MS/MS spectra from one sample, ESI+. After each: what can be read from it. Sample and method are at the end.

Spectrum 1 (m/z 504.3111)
67.0544 12 C5H7+
81.0700 6 C6H9+
95.0856 83 C7H11+
107.0492 62 C7H7O+
107.0855 6 C8H11+
109.1013 10 C8H13+
119.0856 8 C9H11+
121.1013 10 C9H13+
123.1169 10 C9H15+
133.1013 14 C10H13+
135.1169 6 C10H15+
137.1327 8 C10H17+
145.0648 14 C10H9O+
147.1170 9 C11H15+
149.0600 6 C9H9O2+
159.1169 8 C12H15+
161.1325 21 C12H17+
173.1325 9 C13H17+
185.1326 8 C14H17+
187.1482 11 C14H19+
191.0705 19 C11H11O3+
199.1483 8 C15H19+
201.1277 8 C14H17O+
201.1640 6 C15H21+
203.1432 8 C14H19O+
255.2108 20 C19H27+
257.2265 23 C19H29+
269.2267 31 C20H29+
271.2423 12 C20H31+
279.2106 13 C21H27+
297.2214 100 C21H29O+
298.2247 11
436.2483 9 C27H34NO4+ loss of C5H8
486.3005 10 C32H40NO3+ loss of H2O
487.2849 12 C32H39O4+ loss of NH3
504.3112 44 precursor
Interpretation: The ion is C32H42NO4+. (p = 0.99). Eluted at 469 s.

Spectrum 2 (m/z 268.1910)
70.0652 100 C4H8N+
81.0700 4 C6H9+
86.0601 9 C4H8NO+
88.0757 6 C4H10NO+
95.0856 4 C7H11+
97.1013 3
107.0857 3
114.0550 3
125.0962 6 C8H13O+
126.0914 21 C7H12NO+
142.0864 8 C7H12NO2+
206.1540 3
250.1808 9 C15H24NO2+ loss of H2O
268.1913 26 precursor
Interpretation: The ion is C15H26NO3+. (p = 1.00). Eluted at 474 s.

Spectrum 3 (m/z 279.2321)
55.0546 6 C4H7+
67.0544 69 C5H7+
69.0700 12 C5H9+
79.0543 5 C6H7+
81.0700 100 C6H9+
83.0855 9 C6H11+
93.0700 9 C7H9+
95.0856 98 C7H11+
96.0889 4
97.1013 9 C7H13+
99.0805 4 C6H11O+
107.0856 10 C8H11+
109.1013 64 C8H13+
119.0856 4 C9H11+
121.1013 10 C9H13+
123.1169 43 C9H15+
131.0857 5 C10H11+
133.1013 4 C10H13+
135.1169 8 C10H15+
137.1327 21 C10H17+
140.0344 11
147.1170 8 C11H15+
149.1325 6 C11H17+
151.1483 7 C11H19+
154.0501 4
159.1171 4
161.1325 4 C12H17+
163.1484 4
173.1326 9
187.1483 5
195.1382 4 C12H19O2+ loss of C6H12
209.1538 6 C13H21O2+ loss of C5H10
223.1694 6 C14H23O2+ loss of C4H8
243.2110 5 C18H27+ loss of 2 H2O
261.2216 7 C18H29O+ loss of H2O
279.2316 67 precursor
Interpretation: The ion is C18H31O2+. Class: Fatty Acyls. (p = 1.00). Eluted at 468 s.

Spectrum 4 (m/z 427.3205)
55.0546 7 C4H7+
57.0702 21 C4H9+
67.0544 7 C5H7+
69.0700 100 C5H9+
81.0700 20 C6H9+
83.0492 10 C5H7O+
83.0856 32 C6H11+
93.0700 8 C7H9+
95.0856 19 C7H11+
97.0649 9 C6H9O+
107.0856 12 C8H11+
109.1014 11 C8H13+
119.0856 7 C9H11+
121.1013 13 C9H13+
123.1169 17 C9H15+
125.1326 14 C9H17+
133.1012 9 C10H13+
135.1169 10 C10H15+
145.1013 11 C11H13+
147.1169 8 C11H15+
157.1224 10 C9H17O2+
161.1325 7 C12H17+
202.1076 16
215.1435 7 C15H19O+
267.1743 14 C19H23O+
285.1852 20 C19H25O2+
311.2949 11 C20H39O2+
326.2689 14
326.7706 9
349.2527 8 C25H33O+ loss of C3H10O2
367.2623 8 C25H35O2+ loss of C3H8O
368.3524 7
391.3000 11 C28H39O+ loss of 2 H2O
409.3111 37 C28H41O2+ loss of H2O
410.3159 7
427.3223 40 precursor
Interpretation: The ion is C28H43O3+. Class: Steroids and steroid derivatives. (p = 1.00). Eluted at 467 s.

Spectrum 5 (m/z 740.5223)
55.0546 5 C4H7+
67.0544 22 C5H7+
69.0700 9 C5H9+
79.0543 5 C6H7+
81.0700 28 C6H9+
83.0856 7 C6H11+
91.0543 3
93.0700 8 C7H9+
95.0856 24 C7H11+
97.1013 4
107.0856 5 C8H11+
109.1013 11 C8H13+
119.0856 3
121.1013 5 C9H13+
123.1169 7 C9H15+
133.1013 5 C10H13+
135.1169 4
147.1169 3
263.2371 5 C18H31O+
306.2792 100 C20H36NO+
307.2826 13
337.2738 23 C21H37O3+
338.2772 3
599.5038 46 C39H67O4+
600.5071 14
Interpretation: phosphatidylethanolamine; PE 36:4; C41H74NO8P; [M+H]+. Eluted at 466 s.

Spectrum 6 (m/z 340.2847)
55.0546 5 C4H7+
57.0702 5 C4H9+
58.0654 27 C3H8N+
60.0447 28 C2H6NO+
67.0544 5 C5H7+
69.0700 13 C5H9+
71.0856 3 C5H11+
76.0758 35 C3H10NO+
81.0700 10 C6H9+
83.0856 14 C6H11+
93.0700 3 C7H9+
95.0856 11 C7H11+
97.1012 11 C7H13+
102.0914 5 C5H12NO+
107.0855 3 C8H11+
109.1013 7 C8H13+
111.1169 4 C8H15+
119.0857 3 C9H11+
121.1012 4 C9H13+
123.1169 4 C9H15+
133.1013 4 C10H13+
135.1170 4 C10H15+
142.1592 8 C9H20N+
147.1169 4 C11H15+
149.1326 3 C11H17+
154.1225 3 C9H16NO+
161.1323 3 C12H17+
172.1333 3 C9H18NO2+
245.2264 4 C18H29+ loss of C2H9NO3
263.2371 6 C18H31O+ loss of C2H7NO2
280.2635 9 C18H34NO+ loss of C2H4O2
283.2634 6 C18H35O2+ loss of C2H3NO
298.2741 19 C18H36NO2+ loss of C2H2O
322.2745 4 C20H36NO2+ loss of H2O
322.3112 4
340.2848 100 precursor
Interpretation: Ion C20H38NO3+, likely [M+H]+ of C20H37NO3; structure open. (p = 0.72). Eluted at 472 s.

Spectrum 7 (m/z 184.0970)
70.0653 9 C4H8N+
96.0444 14 C5H6NO+ loss of C4H8O2
97.0649 3
115.0390 5 C5H7O3+ loss of C4H7N
125.0598 24 C7H9O2+ loss of C2H5NO
138.0915 6 C8H12NO+ loss of CH2O2
139.0755 34 C8H11O2+ loss of CH3NO
142.0499 5 C6H8NO3+ loss of C3H6
142.0863 4 C7H12NO2+ loss of C2H2O
157.0862 5 C8H13O3+ loss of HCN
166.0863 98 C9H12NO2+ loss of H2O
167.0702 19 C9H11O3+ loss of NH3
167.0895 6
184.0969 100 precursor
Interpretation: Ion C9H14NO3+, likely [M+H]+ of C9H13NO3; structure open. (p = 0.80). Eluted at 469 s.
Candidates for C9H13NO3 [M+H]+, with the chance of each: 3-Aipta, CC(=O)C1=C(O)C(C(C)C)NC1=O, p=16% | something else, p=84%

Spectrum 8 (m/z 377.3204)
55.0546 5 C4H7+
57.0702 19 C4H9+
67.0544 4 C5H7+
69.0700 100 C5H9+
70.0734 3
71.0857 3
81.0700 17 C6H9+
83.0856 29 C6H11+
93.0699 4
95.0856 7 C7H11+
107.0856 6 C8H11+
109.1013 7 C8H13+
121.1013 4 C9H13+
123.1169 5 C9H15+
125.1326 14 C9H17+
149.1325 4
155.0856 5 C12H11+
157.1013 26 C12H13+
159.1169 19 C12H15+
171.1169 6 C13H15+
183.1170 9 C14H15+
185.1328 4
197.1328 6 C15H17+
199.1484 5 C15H19+
209.1326 3
211.1484 7 C16H19+
213.1640 4
223.1484 3
225.1636 4
237.1644 3
251.1795 20 C19H23+
252.1866 12 C19H24+•
253.1950 14 C19H25+
293.2265 11 C22H29+ loss of C6H12
307.2419 4 C23H31+ loss of C5H10
377.3202 100 precursor
Interpretation: The ion is C28H41+. Class: Steroids and steroid derivatives. (p = 1.00). Eluted at 467 s.

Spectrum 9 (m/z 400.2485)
69.0701 7
79.0543 9 C6H7+
81.0700 16 C6H9+
84.0445 12 C4H6NO+
93.0700 11 C7H9+
95.0857 15 C7H11+
105.0700 26 C8H9+
107.0857 21 C8H11+
109.1013 10 C8H13+
119.0857 10 C9H11+
121.1013 10 C9H13+
131.0857 9 C10H11+
133.1014 10 C10H13+
144.0657 6
145.1013 33 C11H13+
147.1169 7 C11H15+
152.0343 8 C7H6NO3+
152.0707 7 C8H10NO2+
159.1170 15 C12H15+
163.1483 8 C12H19+
166.1101 8
173.1327 7 C13H17+
178.0864 15 C10H12NO2+
179.1181 8
182.0815 8 C9H12NO3+
188.0555 12
196.0970 39 C10H14NO3+
200.0920 8
201.1640 100 C15H21+
202.1674 11
229.1954 9
247.1819 6
332.1865 6 C19H26NO4+ loss of C5H8
372.2531 7
382.2372 21 C24H32NO3+ loss of H2O
400.2453 34 precursor
Interpretation: [M+H]+ of C24H33NO4. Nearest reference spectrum Altersetin, CC=CC=CC1C=CC2CC(C)CCC2C1(C)C(O)=C1C(=O)C(C(C)O)N=C1O; the fit is partial, so an isomer is as likely. The spectrum does not separate it from CC=CC=CC1C=CC2CC(C)CCC2C1(C)C(=O)c1c(O)[nH]c(C(C)O)c1O. Belongs to Pyrrolines. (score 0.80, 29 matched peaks). Eluted at 465 s.

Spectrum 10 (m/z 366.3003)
62.0603 10 C2H8NO+
86.0601 4
87.0442 6 C4H7O2+
98.0601 3
104.0707 9 C4H10NO2+
306.2793 100 C20H36NO+ loss of C2H4O2
307.2832 12
324.2898 8 C20H38NO2+ loss of C2H2O
Interpretation: Ion C22H40NO3+, likely [M+H]+ of C22H39NO3; structure open. Class: Fatty Acyls. (p = 0.84). Eluted at 468 s.
Candidates for C22H39NO3 [M+H]+, with the chance of each: CCCCCC=CCC=CCCCCCCCC(=O)NCCOC(C)=O (in silico), p=22% | something else, p=78%

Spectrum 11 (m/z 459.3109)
57.0702 10 C4H9+
69.0700 46 C5H9+
71.0856 4
81.0700 11 C6H9+
83.0856 17 C6H11+
93.0699 11 C7H9+
95.0856 13 C7H11+
97.1013 4
107.0856 11 C8H11+
109.0649 4 C7H9O+
109.1012 6 C8H13+
119.0856 3
121.1013 9 C9H13+
123.1169 5 C9H15+
125.1326 12 C9H17+
127.0754 11 C7H11O2+
131.0857 4
135.1169 8 C10H15+
145.1012 6 C11H13+
147.1169 8 C11H15+
149.1326 47 C11H17+
163.1482 7 C12H19+
173.0962 6 C12H13O+
185.1326 4
191.1068 22 C12H15O2+
199.1483 5 C15H19+
219.2109 12 C16H27+
227.1433 4 C16H19O+
231.1381 5 C15H19O2+
245.1538 10 C16H21O2+
315.2318 100 C21H31O2+
316.2353 13
333.2424 8 C21H33O3+
Interpretation: The ion is C28H43O5+. Class: Prenol lipids. (p = 0.98). Eluted at 473 s.

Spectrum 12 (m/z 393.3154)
55.0546 7 C4H7+
57.0702 17 C4H9+
67.0544 7 C5H7+
69.0700 79 C5H9+
71.0856 7 C5H11+
81.0700 15 C6H9+
83.0856 27 C6H11+
95.0856 13 C7H11+
107.0855 7 C8H11+
109.1012 12 C8H13+
121.1012 6 C9H13+
123.1169 9 C9H15+
125.1326 9 C9H17+
147.1170 6 C11H15+
149.0234 8
157.1013 13 C12H13+
173.0962 8 C12H13O+
175.1118 11 C12H15O+
183.1172 6 C14H15+
197.1325 6 C15H17+
209.1328 8 C16H17+
213.1279 6 C15H17O+
223.1482 8 C17H19+
235.1483 7 C18H19+
249.1639 18 C19H21+
250.1704 7
251.1794 16 C19H23+
267.1745 15 C19H23O+
268.1809 7
269.1900 10 C19H25O+
291.2106 8 C22H27+
305.2262 6 C23H29+ loss of C5H12O
306.2791 11
375.3044 45 C28H39+ loss of H2O
376.3080 8
393.3153 100 precursor
Interpretation: The ion is C28H41O+. (p = 0.96). Eluted at 469 s.

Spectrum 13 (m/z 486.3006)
69.0700 20 C5H9+
81.0700 30 C6H9+
83.0856 25 C6H11+
85.0649 61 C5H9O+
95.0856 60 C7H11+
96.0445 96 C5H6NO+
107.0492 39 C7H7O+
107.0856 24 C8H11+
109.1013 51 C8H13+
119.0856 21 C9H11+
121.1013 24 C9H13+
123.1169 27 C9H15+
133.1013 94 C10H13+
140.1071 15 C8H14NO+
145.1012 32 C11H13+
147.1168 25 C11H15+
149.1326 16 C11H17+
159.1169 29 C12H15+
161.1326 38 C12H17+
165.1639 100 C12H21+
166.1672 16
173.1326 16 C13H17+
183.1745 49 C12H23O+
189.1639 42 C14H21+
207.1745 41 C14H23O+
225.1849 18 C14H25O2+
243.1949 18 C14H27O3+
255.2109 21 C19H27+
257.2267 17 C19H29+
264.1960 20 C16H26NO2+
269.2266 57 C20H29+
279.2107 15 C21H27+
297.2214 76 C21H29O+
380.2585 20 C25H34NO2+
393.2899 30
486.3021 58 precursor
Interpretation: The ion is C32H40NO3+. Another ion of the same compound would help confirm this. (p = 0.94). Eluted at 469 s.

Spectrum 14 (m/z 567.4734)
70.0653 100 C4H8N+
81.0700 5 C6H9+
84.0445 4
86.0601 52 C4H8NO+
95.0856 5 C7H11+
98.0602 5 C5H8NO+
110.0602 11 C6H8NO+
125.0962 4 C8H13O+
128.0707 12 C6H10NO2+
181.1224 8 C11H17O2+
201.1640 7 C15H21+
250.1804 15 C15H24NO2+
266.1752 4 C15H24NO3+
283.1778 3
284.1839 4
304.3000 11 C21H38N+
320.2952 3
322.3104 8 C21H40NO+
332.2950 8 C22H38NO+
334.3105 33 C22H40NO+
335.3140 4
350.3057 4
352.3210 31 C22H42NO2+
353.3246 4
370.3311 4
531.4527 18 C33H59N2O3+ loss of 2 H2O
532.4566 4
549.4633 23 C33H61N2O4+ loss of H2O
550.4677 5
567.4731 8 precursor
Interpretation: The ion is C33H63N2O5+. (p = 0.94). Eluted at 465 s.

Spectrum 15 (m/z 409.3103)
55.0546 6 C4H7+
57.0702 8 C4H9+
59.0495 5 C3H7O+
67.0544 3 C5H7+
69.0700 40 C5H9+
81.0700 13 C6H9+
83.0856 19 C6H11+
93.0699 4 C7H9+
95.0856 8 C7H11+
107.0856 6 C8H11+
109.1013 7 C8H13+
121.1013 5 C9H13+
123.1168 11 C9H15+
125.1325 4 C9H17+
135.1169 4 C10H15+
145.1013 3 C11H13+
157.1012 4 C12H13+
161.0962 3 C11H13O+
171.0806 4 C12H11O+
171.1169 4 C13H15+
173.0962 15 C12H13O+
191.1068 10 C12H15O2+
195.1169 3 C15H15+
197.1326 4 C15H17+
211.1482 6 C16H19+
213.1275 5 C15H17O+
253.1591 3 C18H21O+
265.1586 5 C19H21O+
267.1745 15 C19H23O+
268.1822 38 C19H24O+•
269.1879 8
285.1849 5 C19H25O2+
321.2211 3 C23H29O+ loss of C5H12O
381.3155 7 C27H41O+ loss of CO
391.2997 11 C28H39O+ loss of H2O
409.3105 100 precursor
Interpretation: Ion formula probably C28H41O2+. Class: Steroids and steroid derivatives. (p = 0.81). Eluted at 474 s.

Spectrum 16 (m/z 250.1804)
55.0546 6 C4H7+
67.0544 5 C5H7+
68.0496 4 C4H6N+
70.0652 91 C4H8N+
81.0699 5 C6H9+
96.0444 100 C5H6NO+
97.1012 16 C7H13+
107.0856 6 C8H11+
125.0962 31 C8H13O+
152.0708 3 C8H10NO2+ loss of C7H14
180.1019 4 C10H14NO2+ loss of C5H10
181.1221 5 C11H17O2+ loss of C4H7N
232.1696 6 C15H22NO+ loss of H2O
250.1803 89 precursor
Interpretation: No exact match. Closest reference: *N1C=CCC1 with * = one 11:1;O3 acyl chain ([M+H-H2O]+ 266.1751), shifted by -15.9949 (-O). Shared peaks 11, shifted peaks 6. That gives C15H24NO2+. Treat the relationship as a lead only. Eluted at 470 s.

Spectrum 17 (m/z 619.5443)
69.0700 15 C5H9+
71.0492 17 C4H7O+
81.0699 68 C6H9+
93.0699 38 C7H9+
95.0855 96 C7H11+
105.0699 19 C8H9+
107.0856 54 C8H11+
109.1012 100 C8H13+
113.0961 14 C7H13O+
119.0856 34 C9H11+
121.1012 83 C9H13+
123.1168 52 C9H15+
127.1118 36 C8H15O+
133.1012 39 C10H13+
135.1169 76 C10H15+
137.1326 16 C10H17+
145.1012 15 C11H13+
147.1169 39 C11H15+
149.1325 64 C11H17+
153.1274 36 C10H17O+
159.1169 24 C12H15+
161.1325 41 C12H17+
163.1481 49 C12H19+
173.1326 25 C13H17+
175.1481 34 C13H19+
177.1638 24 C13H21+
187.1482 19 C14H19+
189.1638 36 C14H21+
201.1639 18 C15H21+
203.1796 31 C15H23+
215.1794 16 C16H23+
217.1951 19 C16H25+
229.1951 17 C17H25+
231.2107 15 C17H27+
601.5342 20 C43H69O+ loss of H2O
619.5438 20 precursor
Interpretation: The ion is best explained as C43H71O2+. Eluted at 475 s.

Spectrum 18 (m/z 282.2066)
55.0546 4 C4H7+
57.0702 4 C4H9+
67.0544 6 C5H7+
69.0700 6 C5H9+
70.0653 47 C4H8N+
71.0856 2 C5H11+
81.0700 8 C6H9+
83.0856 5 C6H11+
84.0808 52 C5H10N+
85.0648 7 C5H9O+
93.0699 2
95.0856 8 C7H11+
96.0888 2
97.1013 11 C7H13+
100.0757 6 C5H10NO+
102.0914 47 C5H12NO+
107.0856 4 C8H11+
109.1013 5 C8H13+
111.1168 2
121.1012 2 C9H13+
123.1169 2 C9H15+
125.0962 9 C8H13O+
126.0915 5 C7H12NO+
128.0707 21 C6H10NO2+
137.1326 2 C10H17+
138.0913 2 C8H12NO+
140.1071 6 C8H14NO+
147.1170 2
155.1431 2 C10H19O+
181.1222 3 C11H17O2+
208.1698 2
241.1230 3
250.1802 2 C15H24NO2+ loss of CH4O
252.1258 6
264.1960 24 C16H26NO2+ loss of H2O
282.2063 100 precursor
Interpretation: Ion C16H28NO3+, likely [M+H]+ of C16H27NO3; structure open. Class: Pyrrolidines. (p = 0.95). Eluted at 468 s.
Candidates for C16H27NO3 [M+H]+, with the chance of each: CC=CCCCCC(=O)C(C)C(=O)N1CCCC1CO, p=25% | something else, p=75%

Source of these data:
Source given for the study: Alternaria
Acquired on: Q Exactive
Study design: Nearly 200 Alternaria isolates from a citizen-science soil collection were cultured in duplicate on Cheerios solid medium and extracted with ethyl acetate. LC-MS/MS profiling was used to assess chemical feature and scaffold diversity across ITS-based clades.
Extract: ethyl acetate
Material: fungal culture extract
Time: 3 weeks
Method: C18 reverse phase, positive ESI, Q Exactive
Dataset: Chemical and Genetic Fungal Diversity
Tags: LCMS, ALTERNARIA
Repository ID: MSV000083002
